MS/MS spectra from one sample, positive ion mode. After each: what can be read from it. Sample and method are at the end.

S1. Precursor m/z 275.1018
95.0785 | 3
103.0514 | 5
118.0686 | 6
121.0939 | 3
129.0693 | 6 = C10H9+
130.0698 | 3
133.0276 | 5 = C8H5O2+
143.0770 | 5
144.0786 | 11
150.0540 | 18 = C8H8NO2+
151.0597 | 3
156.0801 | 24 = C11H10N+
157.0835 | 4
158.0595 | 3
159.0903 | 19 = C10H11N2+
166.0647 | 4 = C12H8N+
168.0811 | 8 = C12H10N+
170.0351 | 3
172.0800 | 4
183.0959 | 5
184.0760 | 100 = C12H10NO+ (loss of C2H5NO3)
185.0805 | 13
185.1058 | 6 = C12H13N2+ (loss of C2H2O4)
186.0819 | 5
188.0682 | 4
194.0610 | 3
195.0631 | 4
196.0753 | 5 = C13H10NO+ (loss of CH5NO3)
198.0554 | 4
200.0831 | 4
202.0858 | 59 = C12H12NO2+ (loss of C2H3NO2)
203.0856 | 14
212.0665 | 3
229.0971 | 7 = C13H13N2O2+ (loss of CH2O2)
239.1684 | 3
240.0633 | 5
-> Best formula C14H14N2O4 as [M+H]+; not identified further. Elutes at 476 s.

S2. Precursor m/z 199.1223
98.0602 | 4
102.0461 | 2
103.0530 | 6 = C8H7+ (loss of C5H8N2)
104.0405 | 2
115.0857 | 2
117.0696 | 2 = C9H9+ (loss of C4H6N2)
129.0668 | 4
139.0847 | 2
144.0833 | 4
154.0604 | 3
154.0786 | 4
155.0611 | 2
157.0999 | 3 = C12H13+ (loss of CH2N2)
167.0737 | 2
170.0931 | 2
171.0619 | 2
172.0803 | 3
174.9722 | 2
182.0899 | 2
183.0903 | 6 = C12H11N2+ (loss of CH4)
184.0981 | 36 = C12H12N2+•
185.1019 | 6
197.1251 | 8
199.1228 | 100 = C13H15N2+ precursor
-> Likely formula C13H14N2 ([M+H]+, ion C13H15N2+). Elutes at 493 s.
Structure candidates for C13H14N2 [M+H]+, most likely first: CN(C)c1ccc(-c2ccncc2)cc1: 0.11 | none of these: 0.89

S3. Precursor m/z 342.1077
129.1040 | 2
131.0850 | 2
148.1111 | 3
154.0696 | 8
166.0829 | 3
167.0930 | 2
181.0747 | 17 = C12H9N2+
182.1184 | 2
186.1243 | 2
197.0695 | 2
199.0856 | 100 = C12H11N2O+
200.0859 | 10
209.0725 | 8
214.0373 | 2
227.0811 | 32 = C13H11N2O2+
228.0889 | 3
258.0669 | 2
316.1439 | 2
325.0421 | 2
-> Likely formula C17H15N3O5 ([M+H]+, ion C17H16N3O5+). Elutes at 500 s.
Structure candidates for C17H15N3O5 [M+H]+, most likely first: Cc1nc(C(=O)NC(CC(=O)O)C(=O)O)cc2c1[nH]c1ccccc12 (in silico): 0.22 | none of these: 0.78

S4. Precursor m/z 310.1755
109.0654 | 4
126.0715 | 3
133.0653 | 2
136.0626 | 5
137.0375 | 3
137.0691 | 7
137.1078 | 6 = C8H13N2+
148.0762 | 3
151.0444 | 3
151.0918 | 4
164.0617 | 3
165.0653 | 8 = C8H9N2O2+
165.1031 | 42
166.1057 | 5
167.1180 | 6 = C9H15N2O+
168.1134 | 3
177.0905 | 3
183.1149 | 3
192.0778 | 32 = C11H12O3+•
192.1102 | 3
193.0972 | 95 = C10H13N2O2+
194.1046 | 4
200.1638 | 4 = C11H22NO2+
201.1369 | 4 = C13H17N2+
206.0970 | 3
211.1068 | 7 = C10H15N2O3+ (loss of C5H9NO)
221.1150 | 9
222.1199 | 3
235.1259 | 3
249.1832 | 3
264.1708 | 100 = C14H22N3O2+ (loss of CH2O2)
265.1436 | 3
265.1734 | 23
266.1426 | 3
266.1811 | 5
310.1774 | 34 = C15H24N3O4+ precursor
-> Likely formula C15H23N3O4 ([M+H]+, ion C15H24N3O4+). Class: Carboxylic acids and derivatives. Elutes at 503 s.

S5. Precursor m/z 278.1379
118.0751 | 4
120.0808 | 100 = C8H10N+
121.0286 | 4
121.0864 | 6
133.0813 | 4
136.0760 | 5 = C8H10NO+
157.0866 | 5
166.0848 | 5 = C9H12NO2+
167.9883 | 4
176.0728 | 4
184.0733 | 5
190.0755 | 4
203.0816 | 4
204.0434 | 7
219.0592 | 4
224.1274 | 12 = C12H18NO3+ (loss of C3H2O)
233.0726 | 7
233.8864 | 4
246.0889 | 4
251.0835 | 15
259.1493 | 4
276.1404 | 12
-> Likely formula C15H19NO4 ([M+H]+, ion C15H20NO4+). Class: Carboxylic acids and derivatives. Elutes at 518 s.

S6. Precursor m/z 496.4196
131.0690 | 5 = C6H11O3+
133.0861 | 100
134.0914 | 5
140.0693 | 3
150.0748 | 3
151.1057 | 3
169.1023 | 3
175.0899 | 2
177.1113 | 34
178.1124 | 4
184.0343 | 2
195.1212 | 20 = C8H19O5+
210.0486 | 4
211.0295 | 2
219.0699 | 2
233.0092 | 3
236.9526 | 2
239.1495 | 10 = C10H23O6+
244.2016 | 3
245.1135 | 4
251.1137 | 2
253.0350 | 3
257.1140 | 3
265.1593 | 2
274.0816 | 3
283.1736 | 71 = C12H27O7+
284.1776 | 8
289.1424 | 3
296.0542 | 2
298.1289 | 3
339.1019 | 2
339.1295 | 3
365.1547 | 3
409.2437 | 3
432.2084 | 2
434.2083 | 3
-> Likely formula C26H54O7 ([M+NH4]+, ion C26H58NO7+). Class: Organooxygen compounds. Elutes at 590 s.
Structure candidates for C26H54O7 [M+NH4]+, most likely first: 3,6,9,12,15,18-Hexaoxadotriacontan-1-ol, CCCCCCCCCCCCCCOCCOCCOCCOCCOCCOCCO: 0.43 | CCCCCCCCCCCCC(C)OCCOCCOCCOCCOCCOCCO (in silico): 0.07 | none of these: 0.50

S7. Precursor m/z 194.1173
95.0884 | 4
96.0772 | 4
105.0724 | 5
107.0502 | 35
108.0840 | 5
109.0409 | 5
109.0717 | 5
124.0713 | 7
133.0718 | 5
134.0612 | 5
135.0433 | 100 = C8H7O2+ (loss of C3H9N)
135.1149 | 4
136.0456 | 4
136.0869 | 8
148.0673 | 5
148.0873 | 9
149.1089 | 5
150.0742 | 5
152.0800 | 6
154.1020 | 7
163.1129 | 6
167.9723 | 4
177.1014 | 7
178.0796 | 5
178.1318 | 5
192.0813 | 5
192.1082 | 6
192.1812 | 5
194.1168 | 11 = C11H16NO2+ precursor
-> Ion formula C11H16NO2+; adduct and structure open. Elutes at 785 s.

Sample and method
Organism or sample type: Cutibacterium acnes
Instrument: maXis
Setting: anaerobic culture
Strain: KPA171202
Method: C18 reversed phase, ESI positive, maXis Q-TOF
Treatment: monoculture
Material: culture supernatant XAD16 extract
Medium: BHI liquid medium
Dataset: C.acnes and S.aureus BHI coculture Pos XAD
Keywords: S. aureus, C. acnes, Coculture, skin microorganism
